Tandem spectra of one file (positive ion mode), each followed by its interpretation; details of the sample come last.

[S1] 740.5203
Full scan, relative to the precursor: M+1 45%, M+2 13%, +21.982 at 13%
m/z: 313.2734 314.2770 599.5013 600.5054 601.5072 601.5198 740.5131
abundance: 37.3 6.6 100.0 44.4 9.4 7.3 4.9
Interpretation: phosphatidylethanolamine; PE 36:4; C41H74NO8P; [M+H]+. It comes off at 10.2 min. Energy setting: 15.
Peaks:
  313.2734: C19H37O3+
  601.5198: C39H69O4+

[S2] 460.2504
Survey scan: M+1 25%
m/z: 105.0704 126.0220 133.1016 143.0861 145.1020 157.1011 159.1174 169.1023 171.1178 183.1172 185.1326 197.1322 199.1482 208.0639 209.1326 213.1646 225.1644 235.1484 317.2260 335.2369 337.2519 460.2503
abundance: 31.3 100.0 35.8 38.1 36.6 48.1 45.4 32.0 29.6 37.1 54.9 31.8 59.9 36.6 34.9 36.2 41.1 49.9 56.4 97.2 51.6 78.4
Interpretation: Best ion formula, uncertain: C26H38NO4S+. May be an in-source fragment. Estimated probability 0.53. It comes off at 6.8 min. Energy setting: 15.
Peaks:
  105.0704: C8H9+
  126.0220: C2H8NO3S+
  133.1016: C10H13+
  143.0861: C11H11+
  145.1020: C11H13+
  157.1011: C12H13+
  159.1174: C12H15+
  169.1023: C13H13+
  171.1178: C13H15+
  183.1172: C14H15+
  185.1326: C14H17+
  197.1322: C15H17+
  199.1482: C15H19+
  208.0639: C7H14NO4S+
  209.1326: C16H17+
  213.1646: C16H21+
  225.1644: C17H21+
  235.1484: C18H19+
  317.2260: C24H29+
  335.2369: C24H31O+
  337.2519: C24H33O+
  460.2503: C26H38NO4S+ precursor

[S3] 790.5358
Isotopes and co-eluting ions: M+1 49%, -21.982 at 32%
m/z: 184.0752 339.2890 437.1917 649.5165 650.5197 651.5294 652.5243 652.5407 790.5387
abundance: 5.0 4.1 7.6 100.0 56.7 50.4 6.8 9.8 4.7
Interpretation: Fragments are those of a phosphatidylethanolamine. Mass fits PE 40:7, C45H76NO8P, as [M+H]+. Sum composition; the individual chains are not resolved. It comes off at 8.1 min. Energy setting: 15.
Peaks:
  339.2890: C21H39O3+
  790.5387: C45H77NO8P+ precursor

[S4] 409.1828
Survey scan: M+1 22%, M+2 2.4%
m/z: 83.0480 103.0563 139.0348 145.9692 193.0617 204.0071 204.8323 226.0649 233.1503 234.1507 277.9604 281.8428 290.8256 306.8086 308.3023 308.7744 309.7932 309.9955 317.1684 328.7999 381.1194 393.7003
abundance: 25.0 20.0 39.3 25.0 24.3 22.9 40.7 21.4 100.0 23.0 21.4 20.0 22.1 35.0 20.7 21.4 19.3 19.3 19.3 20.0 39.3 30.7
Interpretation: No confident match or formula. It comes off at 4.7 min. Energy setting: 15.

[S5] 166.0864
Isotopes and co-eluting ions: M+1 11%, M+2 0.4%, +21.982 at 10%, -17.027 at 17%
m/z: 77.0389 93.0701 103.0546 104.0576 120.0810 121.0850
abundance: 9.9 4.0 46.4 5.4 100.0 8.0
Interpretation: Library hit: Phenylalanine; C9H11NO2; [M+H]+; NC(Cc1ccccc1)C(=O)O. (Organic acids and derivatives / Carboxylic acids and derivatives). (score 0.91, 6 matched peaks). It comes off at 2.0 min. Energy setting: 15.
Peaks:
  77.0389: C6H5+ phenyl
  93.0701: C7H9+ (*Cc1ccccc1)
  103.0546: C8H7+
  120.0810: C8H10N+ phenylalanine immonium

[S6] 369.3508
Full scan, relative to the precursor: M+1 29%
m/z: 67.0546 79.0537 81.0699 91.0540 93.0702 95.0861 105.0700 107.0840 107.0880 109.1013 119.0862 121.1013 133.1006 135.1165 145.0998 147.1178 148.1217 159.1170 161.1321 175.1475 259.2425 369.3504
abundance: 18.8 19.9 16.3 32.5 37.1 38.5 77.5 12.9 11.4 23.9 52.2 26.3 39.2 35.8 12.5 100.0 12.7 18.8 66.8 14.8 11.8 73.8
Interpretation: Ion formula C27H45+; adduct and structure open. Class: Steroids and steroid derivatives. Estimated probability 1.00. It comes off at 9.9 min. Energy setting: 15.
Peaks:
  67.0546: C5H7+
  79.0537: C6H7+
  81.0699: C6H9+
  91.0540: C7H7+
  93.0702: C7H9+
  95.0861: C7H11+
  105.0700: C8H9+
  109.1013: C8H13+
  119.0862: C9H11+
  121.1013: C9H13+
  133.1006: C10H13+
  135.1165: C10H15+
  147.1178: C11H15+
  159.1170: C12H15+
  161.1321: C12H17+
  175.1475: C13H19+
  259.2425: C19H31+
  369.3504: C27H45+ precursor

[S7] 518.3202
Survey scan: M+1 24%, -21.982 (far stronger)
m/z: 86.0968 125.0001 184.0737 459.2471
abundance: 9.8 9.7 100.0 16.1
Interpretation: Ion formula C24H50NNaO7P+; adduct and structure open. Class: Glycerophospholipids. Estimated probability 1.00. It comes off at 9.0 min. Energy setting: 15.
Peaks:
  86.0968: C5H12N+
  459.2471: C21H41NaO7P+

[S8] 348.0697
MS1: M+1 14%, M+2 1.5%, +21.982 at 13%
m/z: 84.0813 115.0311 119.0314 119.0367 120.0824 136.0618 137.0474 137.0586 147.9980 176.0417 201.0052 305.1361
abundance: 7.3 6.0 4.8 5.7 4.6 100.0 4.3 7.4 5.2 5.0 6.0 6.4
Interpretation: adenosine 5'-monophosphate, Nc1ncnc2c1ncn2C1OC(COP(=O)(O)O)C(O)C1O or a close isomer (C10H14N5O7P, [M+H]+). Estimated probability 0.93. It comes off at 0.9 min. Energy setting: 15.
Peaks:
  84.0813: C5H10N+
  136.0618: C5H6N5+
Structure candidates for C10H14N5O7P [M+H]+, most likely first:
  adenosine 5'-monophosphate, Nc1ncnc2c1ncn2C1OC(COP(=O)(O)O)C(O)C1O: 48%
  3'-AMP, Nc1ncnc2c1ncn2C1OC(CO)C(OP(=O)(O)O)C1O: 14%
  2'-Adenylic acid, Nc1ncnc2c1ncn2C1OC(CO)C(O)C1OP(=O)(O)O: 9%
  Nc1ncnc2c1ncn2C1(O)OCC(OCP(=O)(O)O)C1O: 5%
  7-(5-O-phosphono-ribofuranosyl)-7H-purin-2-amine, N=c1nc2ncn(C3OC(COP(=O)(O)O)C(O)C3O)c2c[nH]1: 3%
  other: 21%

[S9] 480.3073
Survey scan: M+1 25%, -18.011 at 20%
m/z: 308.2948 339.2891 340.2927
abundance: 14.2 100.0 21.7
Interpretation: LPE 18:1, C23H46NO7P, [M+H]+; lysophosphatidylethanolamine by its class-specific fragments. Double-bond position and branching are not determined. It comes off at 9.1 min. Energy setting: 15.
Peaks:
  308.2948: C20H38NO+
  339.2891: C21H39O3+

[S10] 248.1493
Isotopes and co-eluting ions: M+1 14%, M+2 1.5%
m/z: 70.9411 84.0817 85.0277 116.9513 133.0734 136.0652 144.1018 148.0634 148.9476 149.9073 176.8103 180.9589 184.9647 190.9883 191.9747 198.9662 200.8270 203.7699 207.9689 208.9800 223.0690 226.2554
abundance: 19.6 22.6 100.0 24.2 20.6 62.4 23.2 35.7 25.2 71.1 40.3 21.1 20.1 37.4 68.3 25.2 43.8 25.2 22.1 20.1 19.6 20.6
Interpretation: Lipid: CAR 4:0;O (C11H21NO5, [M+H]+). Only the carbons, unsaturation and extra oxygens of the chain are known. It comes off at 1.1 min. Energy setting: 15.
Peaks:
  84.0817: C5H10N+
  85.0277: C4H5O2+
  144.1018: C7H14NO2+

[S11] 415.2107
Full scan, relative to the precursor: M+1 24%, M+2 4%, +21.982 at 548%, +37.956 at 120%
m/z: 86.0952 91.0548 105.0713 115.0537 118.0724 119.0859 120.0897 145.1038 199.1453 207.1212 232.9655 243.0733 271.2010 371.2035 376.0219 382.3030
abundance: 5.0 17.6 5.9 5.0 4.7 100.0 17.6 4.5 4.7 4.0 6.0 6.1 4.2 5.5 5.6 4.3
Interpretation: Ion formula C24H31O6+; adduct and structure open. Estimated probability 0.92. It comes off at 8.1 min. Energy setting: 15.
Peaks:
  91.0548: C7H7+
  115.0537: C9H7+
  119.0859: C9H11+

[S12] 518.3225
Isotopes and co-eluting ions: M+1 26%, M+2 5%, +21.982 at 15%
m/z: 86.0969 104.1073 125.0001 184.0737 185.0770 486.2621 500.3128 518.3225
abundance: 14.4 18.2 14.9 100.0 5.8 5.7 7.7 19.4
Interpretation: lysophosphatidylcholine; LPC 18:3; C26H48NO7P; [M+H]+. Double-bond position and branching are not determined. It comes off at 8.3 min. Energy setting: 15.
Peaks:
  86.0969: C5H12N+
  104.1073: C5H14NO+
  125.0001: C2H6O4P+
  184.0737: C5H15NO4P+
  500.3128: C26H47NO6P+
  518.3225: C26H49NO7P+ precursor

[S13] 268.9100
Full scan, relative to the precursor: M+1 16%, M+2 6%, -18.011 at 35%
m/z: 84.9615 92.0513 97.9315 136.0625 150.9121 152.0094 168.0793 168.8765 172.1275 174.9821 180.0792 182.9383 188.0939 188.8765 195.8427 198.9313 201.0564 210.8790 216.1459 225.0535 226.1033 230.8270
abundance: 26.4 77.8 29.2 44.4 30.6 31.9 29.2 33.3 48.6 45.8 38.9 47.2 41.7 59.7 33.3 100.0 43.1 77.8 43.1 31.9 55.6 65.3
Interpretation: No confident match or formula. It comes off at 4.3 min. Energy setting: 15.

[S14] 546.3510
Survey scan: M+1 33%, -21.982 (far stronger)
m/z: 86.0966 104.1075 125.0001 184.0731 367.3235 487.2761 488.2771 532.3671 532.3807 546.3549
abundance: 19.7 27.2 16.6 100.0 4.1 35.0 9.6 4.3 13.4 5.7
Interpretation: Ion formula C26H54NNaO7P+; adduct and structure open. Class: Glycerophospholipids. Estimated probability 1.00. It comes off at 9.6 min. Energy setting: 15.
Peaks:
  86.0966: C5H12N+
  104.1075: C5H14NO+
  546.3549: C26H54NNaO7P+ precursor

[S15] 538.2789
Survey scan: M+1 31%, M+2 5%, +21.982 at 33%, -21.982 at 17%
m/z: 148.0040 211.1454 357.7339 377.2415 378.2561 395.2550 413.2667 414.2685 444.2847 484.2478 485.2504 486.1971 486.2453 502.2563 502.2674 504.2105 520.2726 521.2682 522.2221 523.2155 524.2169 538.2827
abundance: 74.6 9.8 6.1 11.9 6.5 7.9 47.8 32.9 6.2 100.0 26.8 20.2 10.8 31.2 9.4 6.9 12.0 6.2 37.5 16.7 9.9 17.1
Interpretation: Level 3: C26H45NO7S | [M+Na]+ | Taurocholic acid or isomer | CC(CCC(=O)NCCS(=O)(=O)O)C1CCC2C3C(O)CC4CC(O)CCC4(C)C3CC(O)C12C. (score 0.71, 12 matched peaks). It comes off at 6.0 min. Energy setting: 15.
Peaks:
  413.2667: C24H38NaO4+
  414.2685: C22H40NO4S+
  538.2827: C26H45NNaO7S+ precursor

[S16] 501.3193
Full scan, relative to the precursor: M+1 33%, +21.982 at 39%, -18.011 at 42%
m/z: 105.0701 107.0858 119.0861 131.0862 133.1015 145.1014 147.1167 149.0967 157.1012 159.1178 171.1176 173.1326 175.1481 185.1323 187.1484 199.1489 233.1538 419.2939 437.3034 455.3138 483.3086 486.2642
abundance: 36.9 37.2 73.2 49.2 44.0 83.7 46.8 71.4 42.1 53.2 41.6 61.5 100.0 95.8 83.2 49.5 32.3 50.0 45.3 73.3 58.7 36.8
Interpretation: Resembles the [M+H]+ spectrum of ilexgeninA (CC1CCC2(C(=O)O)CCC3(C)C(=CCC4C5(C)CCC(O)C(C)(C(=O)O)C5CCC43C)C2C1(C)O, m/z 503.3367); the precursor differs by -H2. Ion C30H45O6+, neutral C30H44O6. The formula is firmer than the structure. It comes off at 7.8 min. Energy setting: 15.
Peaks:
  105.0701: C8H9+
  107.0858: C8H11+
  119.0861: C9H11+
  131.0862: C10H11+
  133.1015: C10H13+
  145.1014: C11H13+
  147.1167: C11H15+
  157.1012: C12H13+
  159.1178: C12H15+
  171.1176: C13H15+
  173.1326: C13H17+
  175.1481: C13H19+
  185.1323: C14H17+
  187.1484: C14H19+
  199.1489: C15H19+
  419.2939: C29H39O2+

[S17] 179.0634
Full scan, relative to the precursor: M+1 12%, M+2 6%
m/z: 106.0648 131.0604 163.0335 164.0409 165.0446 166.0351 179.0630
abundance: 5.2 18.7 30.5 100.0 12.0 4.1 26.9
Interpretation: Best ion formula, uncertain: C9H11N2S+. Estimated probability 0.50. It comes off at 2.5 min. Energy setting: 15.
Peaks:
  106.0648: C7H8N+
  131.0604: C8H7N2+
  163.0335: C8H7N2S+
  164.0409: C8H8N2S+•
  179.0630: C9H11N2S+ precursor
Structure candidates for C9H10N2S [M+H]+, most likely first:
  6-methyl-2-methylsulfanyl-1H-benzimidazole, CSc1nc2ccc(C)cc2[nH]1: 10%
  other: 90%

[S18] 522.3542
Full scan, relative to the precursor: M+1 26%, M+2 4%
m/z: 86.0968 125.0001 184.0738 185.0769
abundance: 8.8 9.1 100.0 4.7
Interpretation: Ion formula C26H53NO7P+; adduct and structure open. Estimated probability 1.00. It comes off at 9.0 min. Energy setting: 15.
Peaks:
  86.0968: C5H12N+
  125.0001: C2H6O4P+
  184.0738: C5H15NO4P+

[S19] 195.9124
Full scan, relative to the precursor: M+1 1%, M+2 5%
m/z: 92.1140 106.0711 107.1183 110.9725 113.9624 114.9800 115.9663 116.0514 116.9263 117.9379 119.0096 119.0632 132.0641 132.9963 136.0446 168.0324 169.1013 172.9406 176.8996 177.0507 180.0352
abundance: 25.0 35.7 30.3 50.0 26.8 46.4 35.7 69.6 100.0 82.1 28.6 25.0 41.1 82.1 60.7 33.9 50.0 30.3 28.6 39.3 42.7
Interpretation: No annotation. It comes off at 3.6 min. Energy setting: 15.

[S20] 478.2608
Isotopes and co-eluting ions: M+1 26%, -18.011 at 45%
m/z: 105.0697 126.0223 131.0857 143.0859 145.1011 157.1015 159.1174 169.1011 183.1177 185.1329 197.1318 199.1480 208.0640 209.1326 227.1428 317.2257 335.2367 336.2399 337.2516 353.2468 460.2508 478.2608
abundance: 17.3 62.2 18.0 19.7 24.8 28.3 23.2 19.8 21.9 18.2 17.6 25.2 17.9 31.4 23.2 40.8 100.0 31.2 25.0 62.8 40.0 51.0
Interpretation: Ion formula C26H40NO5S+; adduct and structure open. Class: Steroids and steroid derivatives. Estimated probability 1.00. It comes off at 6.7 min. Energy setting: 15.
Peaks:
  105.0697: C8H9+
  126.0223: C2H8NO3S+
  131.0857: C10H11+
  143.0859: C11H11+
  145.1011: C11H13+
  157.1015: C12H13+
  159.1174: C12H15+
  169.1011: C13H13+
  183.1177: C14H15+
  185.1329: C14H17+
  199.1480: C15H19+
  208.0640: C7H14NO4S+
  209.1326: C16H17+
  227.1428: C16H19O+
  317.2257: C24H29+
  335.2367: C24H31O+
  353.2468: C24H33O2+
  460.2508: C26H38NO4S+
  478.2608: C26H40NO5S+ precursor

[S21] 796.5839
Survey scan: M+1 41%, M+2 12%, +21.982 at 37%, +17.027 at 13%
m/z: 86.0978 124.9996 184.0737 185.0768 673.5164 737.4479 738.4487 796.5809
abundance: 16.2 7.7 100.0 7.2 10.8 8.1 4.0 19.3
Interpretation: Ion formula C45H83NO8P+; adduct and structure open. Class: Glycerophospholipids. Estimated probability 1.00. It comes off at 10.6 min. Energy setting: 15.
Peaks:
  124.9996: C2H6O4P+
  184.0737: C5H15NO4P+
  673.5164: C38H74O7P+
  796.5809: C45H83NO8P+ precursor

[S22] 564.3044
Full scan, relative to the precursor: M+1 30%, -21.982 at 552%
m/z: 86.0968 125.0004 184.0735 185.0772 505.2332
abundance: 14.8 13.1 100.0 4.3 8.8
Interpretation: Ion formula C28H48NNaO7P+; adduct and structure open. Class: Glycerophospholipids. Estimated probability 0.96. It comes off at 8.3 min. Energy setting: 15.
Peaks:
  86.0968: C5H12N+
  505.2332: C25H39NaO7P+

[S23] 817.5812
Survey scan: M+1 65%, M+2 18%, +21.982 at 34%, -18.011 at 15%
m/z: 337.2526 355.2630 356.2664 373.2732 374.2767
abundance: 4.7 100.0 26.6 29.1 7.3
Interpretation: Ion formula C48H81O10+; adduct and structure open. Class: Steroids and steroid derivatives. Estimated probability 1.00. It comes off at 7.6 min. Energy setting: 15.
Peaks:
  337.2526: C24H33O+
  355.2630: C24H35O2+
  373.2732: C24H37O3+
Structure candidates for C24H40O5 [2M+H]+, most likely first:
  cholic acid, CC(CCC(=O)O)C1CCC2C3C(O)CC4CC(O)CCC4(C)C3CC(O)C12C: 30%
  other: 70%

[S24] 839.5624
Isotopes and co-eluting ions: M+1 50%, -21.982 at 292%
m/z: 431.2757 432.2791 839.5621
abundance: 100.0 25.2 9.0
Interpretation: Ion formula C48H80NaO10+; adduct and structure open. Estimated probability 1.00. It comes off at 7.6 min. Energy setting: 15.

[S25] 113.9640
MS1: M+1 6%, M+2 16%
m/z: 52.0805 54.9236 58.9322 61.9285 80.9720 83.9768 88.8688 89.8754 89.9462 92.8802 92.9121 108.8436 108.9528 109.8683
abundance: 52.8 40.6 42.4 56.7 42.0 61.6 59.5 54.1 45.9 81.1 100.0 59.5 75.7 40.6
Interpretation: Unknown. It comes off at 3.6 min. Energy setting: 15.

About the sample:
Instrument: Waters SYNAPT G2-S
